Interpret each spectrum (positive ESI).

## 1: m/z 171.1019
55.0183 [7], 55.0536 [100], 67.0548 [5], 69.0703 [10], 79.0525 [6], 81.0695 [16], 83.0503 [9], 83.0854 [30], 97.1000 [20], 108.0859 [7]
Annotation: Composition C9H15O3+; not identified further. Likely class: Lactones. Retention 10.6 min.
Peak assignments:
  97.1000 C7H13+
  83.0854 C6H11+
  81.0695 C6H9+
  69.0703 C5H9+
  67.0548 C5H7+
  55.0536 C4H7+
  55.0183 C3H3O+

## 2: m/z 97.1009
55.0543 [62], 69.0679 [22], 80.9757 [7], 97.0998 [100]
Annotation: Composition C7H13+; not identified further. May be an in-source fragment. Retention 10.6 min.
Peak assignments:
  55.0543 C4H7+

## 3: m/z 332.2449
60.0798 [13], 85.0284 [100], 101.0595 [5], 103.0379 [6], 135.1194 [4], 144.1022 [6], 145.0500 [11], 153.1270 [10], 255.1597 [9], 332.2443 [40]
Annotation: CAR 10:0;O, C17H33NO5, [M+H]+; acylcarnitine by its class-specific fragments. Retention 11.8 min.
Peak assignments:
  332.2443 C17H34NO5+ (precursor)
  255.1597 C14H23O4+
  153.1270 C10H17O+
  145.0500 C6H9O4+
  144.1022 C7H14NO2+
  103.0379 C4H7O3+
  101.0595 C5H9O2+
  85.0284 C4H5O2+
  60.0798 C3H10N+

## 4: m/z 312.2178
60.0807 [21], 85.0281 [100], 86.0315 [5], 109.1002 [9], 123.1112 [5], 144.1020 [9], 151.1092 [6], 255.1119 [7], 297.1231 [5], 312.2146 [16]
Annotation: CAR 10:2, C17H29NO4, [M+H]+; acylcarnitine by its class-specific fragments. Retention 12.2 min.
Peak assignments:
  312.2146 C17H30NO4+ (precursor)
  144.1020 C7H14NO2+
  109.1002 C8H13+
  85.0281 C4H5O2+
  60.0807 C3H10N+

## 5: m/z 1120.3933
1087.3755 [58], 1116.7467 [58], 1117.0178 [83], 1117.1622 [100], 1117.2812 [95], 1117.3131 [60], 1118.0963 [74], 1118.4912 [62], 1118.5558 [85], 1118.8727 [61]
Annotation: Unknown. Retention 12.7 min.

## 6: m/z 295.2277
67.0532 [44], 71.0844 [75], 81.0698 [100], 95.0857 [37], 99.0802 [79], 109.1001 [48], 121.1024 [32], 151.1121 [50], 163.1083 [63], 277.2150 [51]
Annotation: Composition C18H31O3+; not identified further. Retention 13.1 min.
Peak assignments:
  277.2150 C18H29O2+
  151.1121 C10H15O+
  109.1001 C8H13+
  99.0802 C6H11O+
  95.0857 C7H11+
  81.0698 C6H9+
  71.0844 C5H11+
  67.0532 C5H7+

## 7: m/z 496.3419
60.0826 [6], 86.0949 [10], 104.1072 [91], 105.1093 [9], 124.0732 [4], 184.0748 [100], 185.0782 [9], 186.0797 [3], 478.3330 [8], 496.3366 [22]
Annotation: LPC 16:0, C24H51NO7P, [M]+ (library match). Retention 13.1 min.
Peak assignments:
  496.3366 C24H51NO7P+ (precursor)
  184.0748 C12H10NO+
  104.1072 C5H14NO+

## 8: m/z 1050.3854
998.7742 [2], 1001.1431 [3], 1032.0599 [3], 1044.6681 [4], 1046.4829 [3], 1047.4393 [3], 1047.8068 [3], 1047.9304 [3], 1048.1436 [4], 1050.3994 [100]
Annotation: Unassigned. Retention 13.1 min.

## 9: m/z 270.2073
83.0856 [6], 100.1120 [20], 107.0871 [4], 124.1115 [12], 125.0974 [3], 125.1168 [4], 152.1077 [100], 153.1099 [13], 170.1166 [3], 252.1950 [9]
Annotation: Ion C15H28NO3+, likely [M+H]+ of C15H27NO3; structure open. Retention 13.2 min.
Peak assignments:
  252.1950 C15H26NO2+
  152.1077 C9H14NO+
  124.1115 C8H14N+
  100.1120 C6H14N+
  83.0856 C6H11+

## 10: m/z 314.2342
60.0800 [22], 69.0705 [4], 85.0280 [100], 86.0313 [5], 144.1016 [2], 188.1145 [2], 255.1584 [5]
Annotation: Level 3: CAR 10:1 | C17H31NO4 | [M+H]+. Retention 13.3 min.
Peak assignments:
  255.1584 C14H23O4+
  85.0280 C4H5O2+
  60.0800 C3H10N+

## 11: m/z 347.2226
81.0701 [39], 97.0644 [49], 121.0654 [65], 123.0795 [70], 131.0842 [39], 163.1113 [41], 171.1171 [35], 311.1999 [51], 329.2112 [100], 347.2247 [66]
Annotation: Tentative: Corticosterone (C21H30O4, [M+H]+), CC12CCC(=O)C=C1CCC1C2C(O)CC2(C)C(C(=O)CO)CCC12, or a close isomer. Retention 13.4 min.
Peak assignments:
  347.2247 C21H31O4+ (precursor)
  329.2112 C21H29O3+
  311.1999 C21H27O2+
  171.1171 C13H15+
  163.1113 C11H15O+
  123.0795 C8H11O+
  121.0654 C8H9O+
  97.0644 C6H9O+
  81.0701 C6H9+

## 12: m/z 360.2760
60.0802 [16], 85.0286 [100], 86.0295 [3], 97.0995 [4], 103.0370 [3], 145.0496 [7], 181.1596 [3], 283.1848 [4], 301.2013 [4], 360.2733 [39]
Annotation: [M+H]+ of CAR 12:0;O, C19H37NO5 (rule-based lipid annotation). Retention 13.5 min.
Peak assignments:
  360.2733 C19H38NO5+ (precursor)
  145.0496 C6H9O4+
  85.0286 C4H5O2+
  60.0802 C3H10N+

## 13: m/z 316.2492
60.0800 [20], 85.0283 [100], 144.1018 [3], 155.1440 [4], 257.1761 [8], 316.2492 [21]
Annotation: CAR 10:0, C17H33NO4, [M+H]+ (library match). Retention 13.5 min.
Peak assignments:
  316.2492 C17H34NO4+ (precursor)
  144.1018 C7H14NO2+
  85.0283 C4H5O2+
  60.0800 C3H10N+

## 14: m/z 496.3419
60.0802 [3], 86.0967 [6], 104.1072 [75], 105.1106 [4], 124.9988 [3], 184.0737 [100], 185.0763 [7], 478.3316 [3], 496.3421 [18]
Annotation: Level 3: LPC 16:0 | C24H50NO7P | [M+H]+. Retention 13.6 min.
Peak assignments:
  496.3421 C24H51NO7P+ (precursor)
  184.0737 C5H15NO4P+
  104.1072 C5H14NO+
  86.0967 C5H12N+

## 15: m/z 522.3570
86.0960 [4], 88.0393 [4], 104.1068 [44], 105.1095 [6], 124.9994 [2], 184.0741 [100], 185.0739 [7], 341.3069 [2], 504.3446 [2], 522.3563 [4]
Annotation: Fragments are those of a lysophosphatidylcholine. Mass fits LPC 18:1, C26H52NO7P, as [M+H]+. Retention 13.6 min.
Peak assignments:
  522.3563 C26H53NO7P+ (precursor)
  184.0741 C5H15NO4P+
  104.1068 C5H14NO+
  88.0393 C3H6NO2+
  86.0960 C5H12N+

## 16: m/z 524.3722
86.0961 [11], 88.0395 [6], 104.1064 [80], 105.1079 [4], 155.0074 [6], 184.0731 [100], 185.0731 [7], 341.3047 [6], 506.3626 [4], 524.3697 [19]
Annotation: lysophosphatidylcholine; LPC 18:0; C26H54NO7P; [M+H]+. Retention 13.6 min.
Peak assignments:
  524.3697 C26H55NO7P+ (precursor)
  341.3047 C21H41O3+
  184.0731 C5H15NO4P+
  104.1064 C5H14NO+
  88.0395 C3H6NO2+
  86.0961 C5H12N+

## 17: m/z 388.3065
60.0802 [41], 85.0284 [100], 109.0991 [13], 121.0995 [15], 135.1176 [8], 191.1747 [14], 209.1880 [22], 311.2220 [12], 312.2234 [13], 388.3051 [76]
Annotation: acylcarnitine; CAR 14:0;O; C21H41NO5; [M+H]+. Retention 13.7 min.
Peak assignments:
  388.3051 C21H42NO5+ (precursor)
  311.2220 C18H31O4+
  135.1176 C10H15+
  85.0284 C4H5O2+
  60.0802 C3H10N+

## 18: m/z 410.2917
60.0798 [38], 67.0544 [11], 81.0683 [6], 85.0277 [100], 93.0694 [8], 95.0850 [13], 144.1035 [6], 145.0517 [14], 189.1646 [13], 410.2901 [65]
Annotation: acylcarnitine; CAR 16:3;O; C23H39NO5; [M+H]+. Retention 13.8 min.
Peak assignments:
  410.2901 C23H40NO5+ (precursor)
  189.1646 C14H21+
  145.0517 C9H7NO+•
  95.0850 C7H11+
  93.0694 C7H9+
  85.0277 C4H5O2+
  67.0544 C5H7+
  60.0798 C3H10N+

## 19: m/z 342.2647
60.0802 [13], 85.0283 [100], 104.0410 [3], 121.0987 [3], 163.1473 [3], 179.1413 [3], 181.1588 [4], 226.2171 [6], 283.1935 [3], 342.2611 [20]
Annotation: C19H36NO4, [M]+: CAR 12:1 or an isomer (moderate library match). Retention 13.8 min.
Peak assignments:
  342.2611 C19H36NO4+ (precursor)
  163.1473 C12H19+
  85.0283 C4H5O2+
  60.0802 C3H10N+

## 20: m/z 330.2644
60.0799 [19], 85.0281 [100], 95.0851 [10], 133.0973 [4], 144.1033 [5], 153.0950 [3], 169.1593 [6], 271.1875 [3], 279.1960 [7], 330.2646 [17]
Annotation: Level 3: CAR 11:0 | C18H35NO4 | [M+H]+. Retention 13.9 min.
Peak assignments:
  330.2646 C18H36NO4+ (precursor)
  169.1593 C11H21O+
  95.0851 C7H11+
  85.0281 C4H5O2+
  60.0799 C3H10N+

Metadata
Source: Homo sapiens
Acquired on: 6545 Q-TOF LC/MS
Sample: material: lung cancer cell lysate; strain: A549
Dataset: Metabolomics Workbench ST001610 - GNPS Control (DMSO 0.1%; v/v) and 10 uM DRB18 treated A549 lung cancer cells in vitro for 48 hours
